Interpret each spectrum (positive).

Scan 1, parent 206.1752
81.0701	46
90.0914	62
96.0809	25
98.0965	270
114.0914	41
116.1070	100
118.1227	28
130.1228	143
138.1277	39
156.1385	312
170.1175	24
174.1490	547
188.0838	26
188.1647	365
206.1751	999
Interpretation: Ion formula C10H24NO3+; adduct and structure open. Retention 1.0 min.
Peak assignments: 206.1751 C10H24NO3+ precursor; 188.1647 C10H22NO2+ (loss of H2O); 174.1490 C9H20NO2+ (loss of CH4O); 156.1385 C9H18NO+ (loss of CH6O2); 138.1277 C9H16N+ (loss of CH8O3); 130.1228 C7H16NO+ (loss of C3H8O2); 118.1227 C6H16NO+ (loss of C4H8O2); 116.1070 C6H14NO+ (loss of C4H10O2); 98.0965 C6H12N+; 96.0809 C6H10N+; 90.0914 C4H12NO+; 81.0701 C6H9+

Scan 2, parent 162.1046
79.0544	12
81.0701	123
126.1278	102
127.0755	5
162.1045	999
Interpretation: C8H17ClN+; most likely C8H16ClN as [M+H]+. No structure assigned. Retention 1.8 min.
Peak assignments: 162.1045 C8H17ClN+ precursor; 126.1278 C8H16N+ (loss of HCl); 81.0701 C6H9+ (loss of C2H8ClN)
Ranked candidates for C8H16ClN [M+H]+: 2-chloro-N-ethylcyclohexan-1-amine, CCNC1CCCCC1Cl: 14%; 2-chloro-N,N-dimethylcyclohexan-1-amine, CN(C)C1CCCCC1Cl: 3%; none of these: 83%

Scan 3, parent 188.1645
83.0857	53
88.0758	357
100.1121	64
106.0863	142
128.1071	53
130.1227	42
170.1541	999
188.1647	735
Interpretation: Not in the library, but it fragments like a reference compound (CCCCCNC(=O)CCC) offset by +30.0106 = +CH2O. Likely C10H21NO2, observed as [M+H]+. The link is tentative. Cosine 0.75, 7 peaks. Retention 1.9 min.
Peak assignments: 188.1647 C10H22NO2+ precursor; 170.1541 C10H20NO+ (loss of H2O); 130.1227 C7H16NO+ (loss of C3H6O); 100.1121 C6H14N+ (loss of C4H8O2); 88.0758 C4H10NO+

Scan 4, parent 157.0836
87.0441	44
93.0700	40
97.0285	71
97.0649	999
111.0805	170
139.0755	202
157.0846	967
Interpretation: C6H14NaO3+; most likely C6H14O3 as [M+Na]+. No structure assigned. Another ion of the same compound would help confirm this. Retention 2.0 min.
Peak assignments: 157.0846 C6H14NaO3+ precursor; 97.0649 C6H9O+ (loss of H5NaO2); 87.0441 C4H7O2+ (loss of C2H7NaO)

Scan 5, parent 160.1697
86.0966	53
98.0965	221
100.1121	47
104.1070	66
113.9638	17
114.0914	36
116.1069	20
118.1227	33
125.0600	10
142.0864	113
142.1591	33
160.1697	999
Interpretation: C9H22NO+; most likely C9H21NO as [M+H]+. No structure assigned. Likely class: Organonitrogen compounds. Retention 2.1 min.
Peak assignments: 160.1697 C9H22NO+ precursor; 142.1591 C9H20N+ (loss of H2O); 118.1227 C6H16NO+ (loss of C3H6); 116.1069 C6H14NO+ (loss of C3H8); 104.1070 C5H14NO+ (loss of C4H8); 100.1121 C6H14N+ (loss of C3H8O); 98.0965 C6H12N+ (loss of C3H10O); 86.0966 C5H12N+ (loss of C4H10O)

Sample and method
Source given for the study: environmental samples
Mass spectrometer: Q Exactive
Preparation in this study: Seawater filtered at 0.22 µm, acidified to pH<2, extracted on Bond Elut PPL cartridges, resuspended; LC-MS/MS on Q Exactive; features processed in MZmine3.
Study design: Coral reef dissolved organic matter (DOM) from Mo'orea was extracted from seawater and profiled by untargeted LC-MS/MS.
Run details: material: seawater DOM (PPL extract); setting: coral reef, Mo'orea; method: Q Exactive LC-MS/MS, PPL extract
Study: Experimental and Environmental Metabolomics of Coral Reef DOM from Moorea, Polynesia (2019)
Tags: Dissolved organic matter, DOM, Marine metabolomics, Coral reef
